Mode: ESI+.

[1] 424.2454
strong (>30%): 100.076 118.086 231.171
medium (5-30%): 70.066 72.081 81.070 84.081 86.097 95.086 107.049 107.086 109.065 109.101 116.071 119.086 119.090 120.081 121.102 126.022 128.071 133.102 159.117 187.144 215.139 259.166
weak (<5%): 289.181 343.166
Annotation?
Likely formula C21H33N3O6 ([M+H]+, ion C21H34N3O6+). Likely class: Carboxylic acids and derivatives. RT = 2.6 min.
Annotated peaks: m/z 70.066 C4H8N+ | m/z 72.081 C4H10N+ | m/z 81.070 C6H9+ | m/z 84.081 C5H10N+ | m/z 86.097 C5H12N+ | m/z 95.086 C7H11+ | m/z 100.076 C5H10NO+ | m/z 107.049 C7H7O+ | m/z 107.086 C8H11+ | m/z 109.065 C7H9O+ | m/z 109.101 C8H13+ | m/z 116.071 C5H10NO2+ | m/z 118.086 C5H12NO2+ | m/z 119.086 C9H11+ | m/z 120.081 C8H10N+ | m/z 128.071 C6H10NO2+ | m/z 133.102 C10H13+ | m/z 159.117 C12H15+ | m/z 187.144 C9H19N2O2+ | m/z 215.139 C10H19N2O3+ | m/z 231.171 C11H23N2O3+ (C10H11NO3 lost) | m/z 259.166 C12H23N2O4+ (C9H11NO2 lost) | m/z 289.181 C18H25O3+ (C3H9N3O3 lost) | m/z 343.166 C19H23N2O4+ (C2H11NO2 lost)

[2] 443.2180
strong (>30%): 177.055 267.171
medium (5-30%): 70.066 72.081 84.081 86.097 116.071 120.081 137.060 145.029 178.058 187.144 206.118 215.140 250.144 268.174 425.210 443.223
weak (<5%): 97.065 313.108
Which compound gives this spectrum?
Composition C24H31N2O6+; not identified further. Likely class: Cinnamic acids and derivatives. RT = 2.6 min.
Annotated peaks: m/z 70.066 C4H8N+ | m/z 72.081 C4H10N+ | m/z 84.081 C5H10N+ | m/z 86.097 C5H12N+ | m/z 97.065 C6H9O+ | m/z 116.071 C5H10NO2+ | m/z 120.081 C8H10N+ | m/z 137.060 C8H9O2+ | m/z 145.029 C9H5O2+ | m/z 177.055 C10H9O3+ | m/z 187.144 C9H19N2O2+ | m/z 206.118 C12H16NO2+ | m/z 215.140 C10H19N2O3+ | m/z 250.144 C14H20NO3+ (C10H11NO3 lost) | m/z 267.171 C14H23N2O3+ (C10H8O3 lost) | m/z 313.108 C18H17O5+ (C6H14N2O lost) | m/z 443.223 C24H31N2O6+ precursor

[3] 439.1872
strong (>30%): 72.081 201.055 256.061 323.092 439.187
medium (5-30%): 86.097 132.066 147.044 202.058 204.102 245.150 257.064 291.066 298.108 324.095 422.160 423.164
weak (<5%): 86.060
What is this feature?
Tentative composition C24H27N2O6+. RT = 2.6 min.
Annotated peaks: m/z 72.081 C4H10N+ | m/z 86.060 C4H8NO+ | m/z 86.097 C5H12N+ | m/z 132.066 C5H10NO3+ | m/z 147.044 C9H7O2+ | m/z 201.055 C12H9O3+ | m/z 204.102 C12H14NO2+ | m/z 256.061 C14H10NO4+ (C10H17NO2 lost) | m/z 291.066 C18H11O4+ (C6H16N2O2 lost) | m/z 298.108 C17H16NO4+ (C7H11NO2 lost) | m/z 323.092 C19H15O5+ (C5H12N2O lost) | m/z 422.160 C24H24NO6+ (NH3 lost) | m/z 439.187 C24H27N2O6+ precursor

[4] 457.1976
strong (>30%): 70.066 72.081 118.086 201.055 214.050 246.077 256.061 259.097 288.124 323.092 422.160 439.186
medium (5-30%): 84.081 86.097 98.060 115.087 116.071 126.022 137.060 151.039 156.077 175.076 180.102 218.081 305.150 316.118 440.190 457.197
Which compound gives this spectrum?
Likely formula C24H28N2O7 ([M+H]+, ion C24H29N2O7+). RT = 2.6 min.
Annotated peaks: m/z 70.066 C4H8N+ | m/z 72.081 C4H10N+ | m/z 84.081 C5H10N+ | m/z 86.097 C5H12N+ | m/z 98.060 C5H8NO+ | m/z 115.087 C5H11N2O+ | m/z 116.071 C5H10NO2+ | m/z 118.086 C5H12NO2+ | m/z 137.060 C8H9O2+ | m/z 151.039 C8H7O3+ | m/z 175.076 C11H11O2+ | m/z 180.102 C10H14NO2+ | m/z 201.055 C12H9O3+ | m/z 214.050 C12H8NO3+ | m/z 218.081 C12H12NO3+ | m/z 246.077 C13H12NO4+ | m/z 256.061 C14H10NO4+ | m/z 259.097 C15H15O4+ (C9H14N2O3 lost) | m/z 288.124 C16H18NO4+ (C8H11NO3 lost) | m/z 305.150 C16H21N2O4+ (C8H8O3 lost) | m/z 316.118 C17H18NO5+ (C7H11NO2 lost) | m/z 323.092 C19H15O5+ (C5H14N2O2 lost) | m/z 422.160 C24H24NO6+ (H2O + NH3 lost) | m/z 439.186 C24H27N2O6+ (H2O lost) | m/z 457.197 C24H29N2O7+ precursor
Chance of each structure for C24H28N2O7 [M+H]+: COc1cc(C2c3cc(O)c(OC)cc3C=C(C(=O)O)C2C(=O)NCCCCN)ccc1O (in silico) (0.15) | not listed (0.85)

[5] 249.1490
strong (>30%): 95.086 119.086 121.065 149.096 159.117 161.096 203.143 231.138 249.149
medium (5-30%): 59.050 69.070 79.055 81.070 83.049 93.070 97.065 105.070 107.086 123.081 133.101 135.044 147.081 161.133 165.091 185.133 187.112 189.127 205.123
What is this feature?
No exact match. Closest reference: 1,7,7-Trimethyl-1,2,3,3a,5a,6,7,8-Octahydrocyclopenta[c]pentalene-4-Carboxylic Acid, CC1CCC2C(C(=O)O)=CC3CC(C)(C)CC132 ([M+H]+ 235.1693), shifted by +13.9793 (+O -H2). (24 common, 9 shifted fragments) Formula C15H20O3, [M+H]+. Treat the relationship as a lead only. RT = 2.7 min.
Annotated peaks: m/z 69.070 C5H9+ (C10H12O3 lost) | m/z 79.055 C6H7+ (C9H14O3 lost) | m/z 81.070 C6H9+ (C9H12O3 lost) | m/z 83.049 C5H7O+ (C10H14O2 lost) | m/z 93.070 C7H9+ (C8H12O3 lost) | m/z 95.086 C7H11+ (C8H10O3 lost) | m/z 97.065 C6H9O+ (C9H12O2 lost) | m/z 105.070 C8H9+ (C7H12O3 lost) | m/z 107.086 C8H11+ (C7H10O3 lost) | m/z 119.086 C9H11+ (C6H10O3 lost) | m/z 121.065 C8H9O+ (C7H12O2 lost) | m/z 123.081 C8H11O+ (C7H10O2 lost) | m/z 133.101 C10H13+ (C5H8O3 lost) | m/z 135.044 C8H7O2+ (C7H14O lost) | m/z 147.081 C10H11O+ (C5H10O2 lost) | m/z 149.096 C10H13O+ (C5H8O2 lost) | m/z 159.117 C12H15+ (C3H6O3 lost) | m/z 161.096 C11H13O+ (C4H8O2 lost) | m/z 161.133 C12H17+ (C3H4O3 lost) | m/z 165.091 C10H13O2+ (C5H8O lost) | m/z 189.127 C13H17O+ (C2H4O2 lost) | m/z 203.143 C14H19O+ (CH2O2 lost) | m/z 231.138 C15H19O2+ (H2O lost) | m/z 249.149 C15H21O3+ precursor

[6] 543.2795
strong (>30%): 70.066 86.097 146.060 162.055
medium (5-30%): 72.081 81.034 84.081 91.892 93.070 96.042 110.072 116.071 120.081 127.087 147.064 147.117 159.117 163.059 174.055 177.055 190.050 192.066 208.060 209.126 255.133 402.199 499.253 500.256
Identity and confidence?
Likely formula C26H40N4O7 ([M+Na]+, ion C26H40N4NaO7+). Likely class: Carboxylic acids and derivatives. This ion alone may not settle the call. RT = 2.7 min.
Annotated peaks: m/z 70.066 C4H8N+ | m/z 72.081 C4H10N+ | m/z 81.034 C5H5O+ | m/z 84.081 C5H10N+ | m/z 86.097 C5H12N+ | m/z 93.070 C7H9+ | m/z 96.042 C3H7NNaO+ | m/z 110.072 C5H8N3+ | m/z 116.071 C5H10NO2+ | m/z 120.081 C8H10N+ | m/z 127.087 C6H11N2O+ | m/z 146.060 C9H8NO+ | m/z 147.117 C11H15+ | m/z 159.117 C12H15+ | m/z 162.055 C9H8NO2+ | m/z 174.055 C10H8NO2+ | m/z 177.055 C10H9O3+ | m/z 190.050 C10H8NO3+ | m/z 192.066 C10H10NO3+ | m/z 208.060 C10H10NO4+ | m/z 209.126 C9H18N2NaO2+ | m/z 255.133 C10H20N2NaO4+ | m/z 499.253 C24H36N4NaO6+ (C2H4O lost)

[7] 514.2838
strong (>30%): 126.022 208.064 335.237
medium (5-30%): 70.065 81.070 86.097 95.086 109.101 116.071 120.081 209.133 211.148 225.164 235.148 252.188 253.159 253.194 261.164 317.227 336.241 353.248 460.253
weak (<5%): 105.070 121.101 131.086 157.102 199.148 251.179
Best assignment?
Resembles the [M+H]+ spectrum of a known compound (CC(CCC(=O)NCCS(=O)(=O)O)C1C(O)CC2C3C(O)CC4CC(O)CCC4(C)C3CCC21C, m/z 516.2990); the precursor differs by -H2. (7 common, 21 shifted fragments) So [M+H]+ of C26H43NO7S. Reads as two fewer hydrogens (one more ring or double bond). The formula is firmer than the structure. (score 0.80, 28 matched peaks). RT = 2.7 min.
Annotated peaks: m/z 126.022 C2H8NO3S+ | m/z 131.086 C10H11+ | m/z 157.102 C12H13+ | m/z 199.148 C15H19+ | m/z 208.064 C7H14NO4S+ | m/z 209.133 C16H17+ | m/z 211.148 C16H19+ | m/z 225.164 C17H21+ | m/z 251.179 C19H23+ | m/z 261.164 C20H21+ | m/z 317.227 C24H29+ (C2H15NO7S lost) | m/z 335.237 C24H31O+ (C2H13NO6S lost) | m/z 460.253 C26H38NO4S+ (3 H2O lost)

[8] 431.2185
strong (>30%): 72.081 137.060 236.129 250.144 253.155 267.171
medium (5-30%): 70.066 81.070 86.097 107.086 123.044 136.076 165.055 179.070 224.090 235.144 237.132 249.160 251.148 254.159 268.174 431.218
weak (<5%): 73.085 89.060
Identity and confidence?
Likely formula C23H30N2O6 ([M+H]+, ion C23H31N2O6+). Likely class: Phenols. RT = 2.7 min.
Annotated peaks: m/z 70.066 C4H8N+ | m/z 72.081 C4H10N+ | m/z 81.070 C6H9+ | m/z 86.097 C5H12N+ | m/z 107.086 C8H11+ | m/z 123.044 C7H7O2+ | m/z 136.076 C8H10NO+ | m/z 137.060 C8H9O2+ | m/z 165.055 C9H9O3+ | m/z 179.070 C10H11O3+ | m/z 235.144 C13H19N2O2+ (C10H12O4 lost) | m/z 236.129 C13H18NO3+ (C10H13NO3 lost) | m/z 249.160 C14H21N2O2+ (C9H10O4 lost) | m/z 250.144 C14H20NO3+ (C9H11NO3 lost) | m/z 253.155 C13H21N2O3+ (C10H10O3 lost) | m/z 267.171 C14H23N2O3+ (C9H8O3 lost) | m/z 431.218 C23H31N2O6+ precursor
Chance of each structure for C23H30N2O6 [M+H]+: COc1cc(CCC(=O)NCCCCNC(=O)CCc2ccc(O)c(O)c2)ccc1O (in silico) (0.20) | COc1ccc(CCC(=O)NCCCCNC(=O)CCc2ccc(O)c(O)c2)cc1O (in silico) (0.03) | not listed (0.77)

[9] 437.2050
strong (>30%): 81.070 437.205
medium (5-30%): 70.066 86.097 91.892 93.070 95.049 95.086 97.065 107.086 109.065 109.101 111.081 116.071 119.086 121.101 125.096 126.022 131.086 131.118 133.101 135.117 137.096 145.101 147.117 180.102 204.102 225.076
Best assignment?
Likely formula C23H30N2O5 ([M+Na]+, ion C23H30N2NaO5+). Likely class: Phenols. This ion alone may not settle the call. RT = 2.9 min.
Annotated peaks: m/z 70.066 C4H8N+ | m/z 81.070 C6H9+ | m/z 86.097 C5H12N+ | m/z 93.070 C7H9+ | m/z 95.049 C6H7O+ | m/z 95.086 C7H11+ | m/z 97.065 C6H9O+ | m/z 107.086 C8H11+ | m/z 109.065 C7H9O+ | m/z 109.101 C8H13+ | m/z 111.081 C7H11O+ | m/z 116.071 C5H10NO2+ | m/z 119.086 C9H11+ | m/z 125.096 C8H13O+ | m/z 131.086 C10H11+ | m/z 131.118 C6H15N2O+ | m/z 133.101 C10H13+ | m/z 135.117 C10H15+ | m/z 137.096 C9H13O+ | m/z 145.101 C11H13+ | m/z 147.117 C11H15+ | m/z 180.102 C10H14NO2+ | m/z 204.102 C12H14NO2+ | m/z 225.076 C11H13O5+ | m/z 437.205 C23H30N2NaO5+ precursor

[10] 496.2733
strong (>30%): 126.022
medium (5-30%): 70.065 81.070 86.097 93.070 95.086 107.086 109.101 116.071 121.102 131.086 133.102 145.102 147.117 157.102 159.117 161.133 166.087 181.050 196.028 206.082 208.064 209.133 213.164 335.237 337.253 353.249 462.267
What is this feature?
Composition C26H42NO6S+; not identified further. Likely class: Steroids and steroid derivatives. RT = 2.9 min.
Annotated peaks: m/z 70.065 C4H8N+ | m/z 81.070 C6H9+ | m/z 86.097 C5H12N+ | m/z 93.070 C7H9+ | m/z 95.086 C7H11+ | m/z 107.086 C8H11+ | m/z 109.101 C8H13+ | m/z 116.071 C5H10NO2+ | m/z 126.022 C2H8NO3S+ | m/z 131.086 C10H11+ | m/z 133.102 C10H13+ | m/z 145.102 C11H13+ | m/z 147.117 C11H15+ | m/z 157.102 C12H13+ | m/z 159.117 C12H15+ | m/z 161.133 C12H17+ | m/z 166.087 C9H12NO2+ | m/z 181.050 C9H9O4+ | m/z 196.028 C5H10NO5S+ | m/z 206.082 C11H12NO3+ | m/z 208.064 C7H14NO4S+ | m/z 209.133 C16H17+ | m/z 213.164 C16H21+ | m/z 335.237 C24H31O+ (C2H11NO5S lost) | m/z 337.253 C24H33O+ (C2H9NO5S lost) | m/z 353.249 C24H33O2+ (C2H9NO4S lost)

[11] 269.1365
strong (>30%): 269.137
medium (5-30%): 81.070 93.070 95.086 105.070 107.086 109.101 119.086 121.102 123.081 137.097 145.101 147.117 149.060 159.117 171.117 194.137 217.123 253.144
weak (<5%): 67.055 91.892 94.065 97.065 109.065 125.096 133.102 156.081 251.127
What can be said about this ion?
Likely formula C12H22O5 ([M+Na]+, ion C12H22NaO5+). This ion alone may not settle the call. RT = 3.0 min.
Annotated peaks: m/z 67.055 C5H7+ | m/z 81.070 C6H9+ (C6H13NaO5 lost) | m/z 93.070 C7H9+ (C5H13NaO5 lost) | m/z 95.086 C7H11+ (C5H11NaO5 lost) | m/z 97.065 C6H9O+ (C6H13NaO4 lost) | m/z 105.070 C8H9+ (C4H13NaO5 lost) | m/z 107.086 C8H11+ (C4H11NaO5 lost) | m/z 109.065 C7H9O+ (C5H13NaO4 lost) | m/z 109.101 C8H13+ (C4H9NaO5 lost) | m/z 119.086 C9H11+ (C3H11NaO5 lost) | m/z 123.081 C8H11O+ (C4H11NaO4 lost) | m/z 125.096 C8H13O+ (C4H9NaO4 lost) | m/z 133.102 C10H13+ (C2H9NaO5 lost) | m/z 137.097 C9H13O+ (C3H9NaO4 lost) | m/z 145.101 C11H13+ (CH9NaO5 lost) | m/z 147.117 C11H15+ (CH7NaO5 lost) | m/z 149.060 C9H9O2+ (C3H13NaO3 lost) | m/z 269.137 C12H22NaO5+ precursor

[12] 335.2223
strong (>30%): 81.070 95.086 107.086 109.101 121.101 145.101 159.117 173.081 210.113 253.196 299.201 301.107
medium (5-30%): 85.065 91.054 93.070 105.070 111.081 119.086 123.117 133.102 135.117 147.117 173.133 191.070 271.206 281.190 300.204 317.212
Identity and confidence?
Composition C20H31O4+; not identified further. RT = 3.0 min.
Annotated peaks: m/z 81.070 C6H9+ | m/z 85.065 C5H9O+ | m/z 91.054 C7H7+ | m/z 93.070 C7H9+ | m/z 95.086 C7H11+ | m/z 105.070 C8H9+ | m/z 107.086 C8H11+ | m/z 109.101 C8H13+ | m/z 111.081 C7H11O+ | m/z 119.086 C9H11+ | m/z 123.117 C9H15+ | m/z 133.102 C10H13+ | m/z 135.117 C10H15+ | m/z 145.101 C11H13+ (C9H18O4 lost) | m/z 147.117 C11H15+ (C9H16O4 lost) | m/z 159.117 C12H15+ (C8H16O4 lost) | m/z 173.081 C8H13O4+ (C12H18 lost) | m/z 173.133 C13H17+ (C7H14O4 lost) | m/z 191.070 C11H11O3+ (C9H20O lost) | m/z 253.196 C19H25+ (CH6O4 lost) | m/z 271.206 C19H27O+ (CH2O2 + H2O lost) | m/z 281.190 C20H25O+ (3 H2O lost) | m/z 299.201 C20H27O2+ (2 H2O lost) | m/z 317.212 C20H29O3+ (H2O lost)

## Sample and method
Organism: Mus musculus
Mass spectrometer: Q Exactive
Run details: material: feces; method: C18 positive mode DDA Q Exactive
Title: Maternal Infant Mouse Antibiotics
